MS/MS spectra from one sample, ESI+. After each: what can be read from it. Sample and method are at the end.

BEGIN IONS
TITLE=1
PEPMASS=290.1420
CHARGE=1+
290.1414 999 C13H24NO4S+ precursor
226.1263 496 C12H20NOS+ loss of CH2O2 + H2O
168.1382 437 C10H18NO+ loss of C3H6O3S
244.1359 429 C12H22NO2S+ loss of CH2O2
272.1323 163 C13H22NO3S+ loss of H2O
186.1481 144 C10H20NO2+ loss of C3H4O2S
209.0988 120 C12H17OS+ loss of CH7NO3
191.0882 112 C12H15S+ loss of CH9NO4
107.0855 105 C8H11+ loss of C5H13NO4S
132.0116 95 C4H6NO2S+ loss of C9H18O2
76.0219 89 C2H6NS+
83.0855 75 C6H11+
177.8646 65
56.0499 59 C3H6N+
END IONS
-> Likely formula C13H23NO4S ([M+H]+, ion C13H24NO4S+). Class: Carboxylic acids and derivatives. It comes off at 3.2 min.
Structure candidates for C13H23NO4S [M+H]+, most likely first: O=C(O)CCCCCCCCC1NC(C(=O)O)CS1 (in silico) (0.18); not listed (0.82)

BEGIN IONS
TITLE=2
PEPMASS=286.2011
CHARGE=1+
85.0285 999 C4H5O2+
286.2006 345 C15H28NO4+ precursor
227.1279 124 C12H19O4+ loss of C3H9N
60.0811 93 C3H10N+
240.9100 79
95.0854 67 C7H11+ loss of C8H17NO4
69.0339 59 C4H5O+
END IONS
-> Lipid: CAR 8:1 (C15H27NO4, [M+H]+). The chain is known only by its carbons and double bonds. It comes off at 3.4 min.

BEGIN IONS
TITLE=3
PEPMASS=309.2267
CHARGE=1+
59.0496 999 C3H7O+
117.0909 109 C6H13O2+ loss of C9H20O4
57.0338 49 C3H5O+
END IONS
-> Likely formula C15H32O6 ([M+H]+, ion C15H33O6+). It comes off at 3.4 min.
Structure candidates for C15H32O6 [M+H]+, most likely first: PPG (5), CC(O)COC(C)COC(C)COC(C)COC(C)CO (0.28); CC(O)COCC(C)OC(C)COCC(C)OC(C)CO (0.08); CC(O)COC(C)COCC(C)OCC(C)OCC(C)O (0.04); OCCCOCCCOCCCOCCCOCCCO (0.03); not listed (0.57)

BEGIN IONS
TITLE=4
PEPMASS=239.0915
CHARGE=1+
193.0858 999 C11H13O3+ loss of CH2O2
179.0702 938 C10H11O3+ loss of C2H4O2
239.0911 248 C12H15O5+ precursor
221.0806 115 C12H13O4+ loss of H2O
165.0546 68 C9H9O3+ loss of C3H6O2
180.0739 42
END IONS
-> Likely formula C12H14O5 ([M+H]+, ion C12H15O5+). It comes off at 3.8 min.
Structure candidates for C12H14O5 [M+H]+, most likely first: 3-carboxy-4-methyl-5-propylene-2-furanpropanoic acid, CC=Cc1oc(CCC(=O)O)c(C(=O)O)c1C (0.30); 3,4-dimethyl-5-carboxyethyl-2-furanacrylic acid, Cc1c(C=CC(=O)O)oc(CCC(=O)O)c1C (0.05); not listed (0.65)

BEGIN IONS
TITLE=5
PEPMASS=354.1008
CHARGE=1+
274.1435 999 C16H20NO3+ loss of SO3
189.0545 818 C11H9O3+ loss of C5H11NO3S
354.1014 266 C16H20NO6S+ precursor
86.0965 261 C5H12N+
152.1069 89 C9H14NO+
161.0595 85 C10H9O2+ loss of C6H11NO4S
112.0761 80 C6H10NO+
340.2982 66
249.0760 60 C13H13O5+ loss of C3H7NOS
56.9724 52
END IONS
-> Likely formula C16H19NO6S ([M+H]+, ion C16H20NO6S+). It comes off at 3.8 min.
Structure candidates for C16H19NO6S [M+H]+, most likely first: O=C(C=CC=Cc1ccc(OS(=O)(=O)O)c(O)c1)N1CCCCC1 (in silico) (0.08); O=C(C=CC=Cc1ccc(O)c(OS(=O)(=O)O)c1)N1CCCCC1 (in silico) (0.07); not listed (0.85)

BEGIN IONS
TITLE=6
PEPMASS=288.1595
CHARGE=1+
203.0701 999 C12H11O3+ loss of C5H11N
90.9768 445
288.1591 408 C17H22NO3+ precursor
137.0595 226 C8H9O2+ loss of C9H13NO
242.9061 76
204.0727 70
112.0756 57 C6H10NO+ loss of C11H12O2
220.9343 57
93.9025 55
129.1346 53
END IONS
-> The ion is C17H22NO3+. It comes off at 3.8 min.

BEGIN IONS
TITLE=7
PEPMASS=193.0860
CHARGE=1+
151.0753 999 C9H11O2+ loss of C2H2O
165.0909 953 C10H13O2+ loss of CO
193.0858 327 C11H13O3+ precursor
105.0698 101 C8H9+ loss of C3H4O3
135.0802 61 C9H11O+ loss of C2H2O2
152.0788 43
166.0942 42
150.0673 42
END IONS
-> The ion is C11H13O3+. It comes off at 3.9 min.

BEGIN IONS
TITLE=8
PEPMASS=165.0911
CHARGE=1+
165.0910 999 C10H13O2+ precursor
105.0698 371 C8H9+ loss of C2H4O2
135.0803 141 C9H11O+ loss of CH2O
150.0675 100 C9H10O2+•
79.0543 78 C6H7+ loss of C4H6O2
142.9669 69
103.0541 68 C8H7+ loss of C2H6O2
120.0571 61 C8H8O+•
148.0866 19
END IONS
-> The ion is C10H13O2+. May be an in-source fragment. It comes off at 3.9 min.

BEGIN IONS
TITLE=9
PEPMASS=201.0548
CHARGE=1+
201.0549 999 C12H9O3+ precursor
115.0545 516 C9H7+ loss of C3H2O3
143.0490 325 C10H7O+ loss of C2H2O2
171.0445 309 C11H7O2+ loss of CH2O
159.0437 75 C10H7O2+ loss of C2H2O
166.8542 73
117.9595 61
101.9097 60
52.9346 47
51.9569 44
END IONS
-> The ion is C12H9O3+. It comes off at 4.0 min.

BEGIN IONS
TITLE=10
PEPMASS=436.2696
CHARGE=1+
436.2688 999 C24H38NO6+ precursor
290.2111 563 C18H28NO2+ loss of C6H10O4
418.2581 74 C24H36NO5+ loss of H2O
272.1998 31 C18H26NO+ loss of C6H12O5
291.2159 29
262.2174 26 C17H28NO+ loss of C7H10O5
END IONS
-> Likely formula C24H37NO6 ([M+H]+, ion C24H38NO6+). It comes off at 4.0 min.

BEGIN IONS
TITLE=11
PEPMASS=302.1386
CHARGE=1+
201.0545 999 C12H9O3+ loss of C5H11NO
302.1389 359 C17H20NO4+ precursor
135.0438 116 C8H7O2+ loss of C9H13NO2
85.0283 48 C4H5O2+
171.0437 47 C11H7O2+ loss of C6H13NO2
173.0597 45 C11H9O2+ loss of C6H11NO2
END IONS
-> The ion is C17H20NO4+. Class: Benzodioxoles. It comes off at 4.0 min.

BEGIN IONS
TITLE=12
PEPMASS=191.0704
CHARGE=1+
191.0701 999 C11H11O3+ precursor
163.0752 299 C10H11O2+ loss of CO
148.0519 296 C9H8O2+•
176.0463 24
147.0800 22 C10H11O+ loss of CO2
133.0650 17 C9H9O+ loss of C2H2O2
67.9046 17
69.0617 16
END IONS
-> The ion is C11H11O3+. Class: Cinnamic acids and derivatives. It comes off at 4.2 min.

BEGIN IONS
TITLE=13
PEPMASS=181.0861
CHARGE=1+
181.0858 999 C10H13O3+ precursor
163.0753 265 C10H11O2+ loss of H2O
139.0389 229 C7H7O3+ loss of C3H6
153.0546 197 C8H9O3+ loss of C2H4
71.0494 97 C4H7O+ loss of C6H6O2
56.9653 88
116.9719 71
121.0285 61 C7H5O2+ loss of C3H8O
135.0804 50 C9H11O+ loss of CH2O2
135.0441 49 C8H7O2+ loss of C2H6O
79.0544 36 C6H7+ loss of C4H6O3
93.0699 32 C7H9+ loss of C3H4O3
116.0018 31
107.0853 30 C8H11+ loss of C2H2O3
END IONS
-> Likely formula C10H12O3 ([M+H]+, ion C10H13O3+). It comes off at 4.4 min.
Structure candidates for C10H12O3 [M+H]+, most likely first: 1-(2,4-Dihydroxyphenyl)-1-butanone, CCCC(=O)c1ccc(O)cc1O (0.07); 4-hydroxy-6-[(E)-pent-1-enyl]pyran-2-one, CCCC=Cc1cc(O)cc(=O)o1 (0.05); not listed (0.88)

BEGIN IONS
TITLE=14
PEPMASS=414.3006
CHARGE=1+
174.1488 999 C9H20NO2+
414.3009 290 C26H40NO3+ precursor
76.0397 285 C2H6NO2+
339.2679 231 C24H35O+ loss of C2H5NO2
158.0810 185 C7H12NO3+
282.1487 179
201.1638 176 C15H21+
321.2579 165 C24H33+ loss of C2H7NO3
161.1323 158 C12H17+
98.0964 140 C6H12N+
142.9389 85
149.1323 77 C11H17+
156.1380 74 C9H18NO+
116.1071 67 C6H14NO+
END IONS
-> The ion is C26H40NO3+. It comes off at 4.4 min.

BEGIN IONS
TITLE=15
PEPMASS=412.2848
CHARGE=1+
337.2524 999 C24H33O+ loss of C2H5NO2
412.2842 908 C26H38NO3+ precursor
319.2413 639 C24H31+ loss of C2H7NO3
76.0395 528 C2H6NO2+
209.1325 502 C16H17+
227.1437 356 C16H19O+ loss of C10H19NO2
158.0810 302 C7H12NO3+
213.1636 276 C16H21+ loss of C10H17NO3
159.1165 237 C12H15+
227.1794 236 C17H23+ loss of C9H15NO3
199.1487 196 C15H19+
107.0854 174 C8H11+
185.1326 169 C14H17+
211.1480 152 C16H19+
END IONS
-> The ion is C26H38NO3+. Class: Steroids and steroid derivatives. It comes off at 4.5 min.

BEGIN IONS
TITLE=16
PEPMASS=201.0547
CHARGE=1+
201.0544 999 C12H9O3+ precursor
115.0545 499 C9H7+ loss of C3H2O3
143.0491 458 C10H7O+ loss of C2H2O2
171.0441 362 C11H7O2+ loss of CH2O
101.0234 66 C4H5O3+ loss of C8H4
177.9551 61
END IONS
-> The ion is C12H9O3+. It comes off at 4.6 min.

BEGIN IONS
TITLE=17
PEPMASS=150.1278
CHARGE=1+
150.1277 999 C10H16N+ precursor
95.0855 91 C7H11+ loss of C3H5N
93.0698 88 C7H9+ loss of C3H7N
109.1012 75 C8H13+ loss of C2H3N
107.0854 75 C8H11+ loss of C2H5N
81.0701 69 C6H9+ loss of C4H7N
105.0331 62
END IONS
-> The ion is C10H16N+. It comes off at 4.7 min.

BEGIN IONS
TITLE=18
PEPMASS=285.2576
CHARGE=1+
285.2570 999 C21H33+ precursor
149.1325 277 C11H17+ loss of C10H16
189.1636 260 C14H21+ loss of C7H12
175.1476 237 C13H19+ loss of C8H14
81.0699 220 C6H9+
95.0855 136 C7H11+ loss of C14H22
161.1326 106 C12H17+ loss of C9H16
109.1011 103 C8H13+ loss of C13H20
203.1789 101 C15H23+ loss of C6H10
121.1009 94 C9H13+ loss of C12H20
83.0856 89 C6H11+
123.1169 83 C9H15+ loss of C12H18
147.1164 73 C11H15+ loss of C10H18
135.1167 68 C10H15+ loss of C11H18
END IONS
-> The ion is C21H33+. Class: Steroids and steroid derivatives. It comes off at 4.8 min.
Structure candidates, most likely first: pregnanediol, CC(O)C1CCC2C3CCC4CC(O)CCC4(C)C3CCC12C as [M+H-2H2O]+ (0.45); 5alpha-pregnene-3beta-ol, C=CC1CCC2C3CCC4CC(O)CCC4(C)C3CCC12C as [M+H-H2O]+ (0.04); not listed (0.51)

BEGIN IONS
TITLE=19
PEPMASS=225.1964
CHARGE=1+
225.1960 999 C13H25N2O+ precursor
100.1120 726 C6H14N+ loss of C7H11NO
143.1182 139 C7H15N2O+ loss of C6H10
83.0856 83 C6H11+ loss of C7H14N2O
162.0074 73
84.9596 58
61.0401 53
101.9498 42
END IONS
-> Dicyclohexylurea, O=C(NC1CCCCC1)NC1CCCCC1; C13H24N2O, [M+H]+. No standard was run. Class: Organic carbonic acids and derivatives. It comes off at 4.8 min.
Structure candidates for C13H24N2O [M+H]+, most likely first: Dicyclohexylurea, O=C(NC1CCCCC1)NC1CCCCC1 (0.96); not listed (0.04)

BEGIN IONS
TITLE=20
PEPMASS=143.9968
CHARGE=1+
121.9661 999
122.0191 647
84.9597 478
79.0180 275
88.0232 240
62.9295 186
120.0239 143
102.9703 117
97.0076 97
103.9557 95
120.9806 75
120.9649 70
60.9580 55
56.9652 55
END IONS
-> Unknown. It comes off at 4.9 min.

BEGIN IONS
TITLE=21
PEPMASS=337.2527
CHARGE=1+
209.1323 999 C16H17+ loss of C8H16O
337.2541 493 C24H33O+ precursor
319.2419 464 C24H31+ loss of H2O
227.1434 403 C16H19O+ loss of C8H14
210.1357 43
293.2273 40 C22H29+ loss of C2H4O
END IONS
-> Tentative composition C24H33O+. It comes off at 4.9 min.

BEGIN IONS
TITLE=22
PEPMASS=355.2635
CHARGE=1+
355.2631 999 C24H35O2+ precursor
213.1636 124 C16H21+ loss of C8H14O2
159.1168 106 C12H15+ loss of C12H20O2
145.1012 93 C11H13+
107.0855 79 C8H11+
199.1478 77 C15H19+ loss of C9H16O2
105.0699 71 C8H9+
245.1534 70 C16H21O2+ loss of C8H14
337.2516 68 C24H33O+ loss of H2O
133.1010 67 C10H13+
95.0854 59 C7H11+
119.0856 57 C9H11+
319.2419 56 C24H31+ loss of 2 H2O
161.1326 55 C12H17+ loss of C12H18O2
END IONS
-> The ion is C24H35O2+. Class: Steroids and steroid derivatives. It comes off at 5.0 min.

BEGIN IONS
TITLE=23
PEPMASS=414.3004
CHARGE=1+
76.0395 999 C2H6NO2+
414.3003 979 C26H40NO3+ precursor
339.2677 557 C24H35O+ loss of C2H5NO2
321.2571 510 C24H33+ loss of C2H7NO3
201.1637 424 C15H21+
215.1792 409 C16H23+ loss of C10H17NO3
175.1478 377 C13H19+
161.1325 359 C12H17+
158.0813 321 C7H12NO3+
107.0856 296 C8H11+
135.1170 279 C10H15+
147.1168 277 C11H15+
121.1016 267 C9H13+
81.0700 251 C6H9+
END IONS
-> The ion is C26H40NO3+. Class: Steroids and steroid derivatives. It comes off at 5.0 min.

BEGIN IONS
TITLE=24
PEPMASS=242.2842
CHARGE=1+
242.2842 999 C16H36N+ precursor
71.0857 268 C5H11+ loss of C11H25N
57.0704 106 C4H9+ loss of C12H27N
198.1618 74
END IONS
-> The ion is C16H36N+. Class: Organonitrogen compounds. It comes off at 5.3 min.

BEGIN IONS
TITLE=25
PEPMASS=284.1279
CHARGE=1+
201.0545 999 C12H9O3+ loss of C5H9N
135.0440 658 C8H7O2+ loss of C9H11NO
284.1277 564 C17H18NO3+ precursor
171.0440 97 C11H7O2+ loss of C6H11NO
110.0600 88 C6H8NO+ loss of C11H10O2
173.0593 68 C11H9O2+ loss of C6H9NO
115.0545 62 C9H7+ loss of C8H11NO3
202.0584 55
END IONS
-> The ion is C17H18NO3+. Class: Benzodioxoles. It comes off at 5.6 min.

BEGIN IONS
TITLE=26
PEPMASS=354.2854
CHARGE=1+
103.0754 999 C5H11O2+
59.0496 210 C3H7O+
87.0442 110 C4H7O2+
END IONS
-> Likely formula C17H36O6 ([M+NH4]+, ion C17H40NO6+). Class: Organooxygen compounds. It comes off at 5.7 min.
Structure candidates for C17H36O6 [M+NH4]+, most likely first: CCCCOCCOCCOCOCCOCCOCCCC (0.42); not listed (0.58)

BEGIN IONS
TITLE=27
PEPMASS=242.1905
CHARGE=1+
242.1903 999 C17H24N+ precursor
214.1593 215 C15H20N+ loss of C2H4
200.1433 172 C14H18N+ loss of C3H6
138.8293 35
80.9481 32
147.1161 31 C11H15+ loss of C6H9N
118.0227 30
END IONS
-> The ion is C17H24N+. It comes off at 5.8 min.

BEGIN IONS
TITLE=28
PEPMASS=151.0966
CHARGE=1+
89.0598 999 C4H9O2+ loss of C2H6O2
87.0040 74
109.1014 63
151.0969 62 C6H15O4+ precursor
END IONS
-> Likely formula C6H14O4 ([M+H]+, ion C6H15O4+). It comes off at 5.9 min.
Structure candidates for C6H14O4 [M+H]+, most likely first: Triethylene glycol, OCCOCCOCCO (0.46); not listed (0.54)

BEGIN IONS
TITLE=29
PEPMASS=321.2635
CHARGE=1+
89.0598 999
71.0857 333 C5H11+
133.0861 318
85.1013 235 C6H13+
57.0704 189 C4H9+
195.1219 150 C8H19O5+ loss of C9H18
END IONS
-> Likely formula C17H36O5 ([M+H]+, ion C17H37O5+). It comes off at 5.9 min.
Structure candidates for C17H36O5 [M+H]+, most likely first: 2-[2-[2-(2-nonoxyethoxy)ethoxy]ethoxy]ethanol, CCCCCCCCCOCCOCCOCCOCCO (0.30); 2-[2-[2-[2-(7-methyloctoxy)ethoxy]ethoxy]ethoxy]ethanol, CC(C)CCCCCCOCCOCCOCCOCCO (0.04); not listed (0.66)

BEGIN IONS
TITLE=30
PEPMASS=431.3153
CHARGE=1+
97.0648 999 C6H9O+
395.2937 661 C27H39O2+ loss of 2 H2O
177.1278 512 C12H17O+
431.3151 419 C27H43O4+ precursor
95.0854 333 C7H11+
413.3031 245
269.1897 236 C19H25O+ loss of C8H18O3
133.1012 133 C10H13+
109.1013 125 C8H13+
149.0963 119 C10H13O+
367.2994 114 C26H39O+ loss of CH2O2 + H2O
145.1003 111 C11H13+
81.0698 110 C6H9+
175.1107 99 C12H15O+
END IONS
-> Level 3: C27H42O4 | [M+H]+ | CC(CCCC(C)C1CCC2C3C(O)CC4=CC(=O)CCC4(C)C3CCC12C)C(=O)O or isomer Alternative with the same formula: CC(CCCC(C)C1CCC2C3C(O)C=C4CC(=O)CCC4(C)C3CCC12C)C(=O)O. It comes off at 6.2 min.

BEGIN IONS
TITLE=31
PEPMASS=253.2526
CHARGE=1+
71.0858 999 C5H11+ loss of C12H22O
95.0855 835 C7H11+ loss of C10H22O
57.0704 823 C4H9+ loss of C13H24O
81.0700 803 C6H9+ loss of C11H24O
109.1011 429 C8H13+ loss of C9H20O
253.2527 379 C17H33O+ precursor
123.1166 374 C9H15+ loss of C8H18O
67.0546 350 C5H7+ loss of C12H26O
141.1269 329
155.1431 291
97.1013 283 C7H13+ loss of C10H20O
85.1014 282 C6H13+ loss of C11H20O
69.0702 239 C5H9+ loss of C12H24O
83.0857 233 C6H11+ loss of C11H22O
END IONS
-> Level 3: related to the [M+H-H2O]+ ion of stearic acid, CCCCCCCCCCCCCCCCCC(=O)O, with -CH2 (-14.0157 Da). (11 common, 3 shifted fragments) That gives C17H33O+. The scaffold is a hypothesis. It comes off at 6.9 min.

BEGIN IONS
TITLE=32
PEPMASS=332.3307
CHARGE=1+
332.3317 999 C23H42N+ precursor
91.0542 500 C7H7+
240.2682 259 C16H34N+ loss of C7H8
58.0656 113 C3H8N+
303.2489 57
80.9481 47
END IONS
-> [M]+ of C23H42N: Benzyl-dimethyl-tetradecylammonium, CCCCCCCCCCCCCC[N+](C)(C)Cc1ccccc1, or an isomer much like it. Class: Benzene and substituted derivatives. It comes off at 6.9 min.
Structure candidates for C23H42N [M]+, most likely first: Benzyl-dimethyl-tetradecylammonium, CCCCCCCCCCCCCC[N+](C)(C)Cc1ccccc1 (0.95); not listed (0.05)

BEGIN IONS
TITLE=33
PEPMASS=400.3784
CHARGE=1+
311.2943 999 C20H39O2+ loss of C4H11NO
343.2215 346
400.3777 227 C24H50NO3+ precursor
93.9363 55
75.9554 46
55.8954 46
END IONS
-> The ion is C24H50NO3+. It comes off at 7.6 min.

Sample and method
Organism: Homo sapiens
Acquired on: Q Exactive
Study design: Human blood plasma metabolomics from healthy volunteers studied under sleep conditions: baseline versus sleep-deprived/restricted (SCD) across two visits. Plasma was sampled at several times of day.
Time: Visit1
Clinical group: sleep deprivation
Method: C18 positive mode Q Exactive
Sampling clock time: 5:20
Material: blood plasma
Extract: methanol-water (4:1)
Title: ONR Primary - Human-Plasma
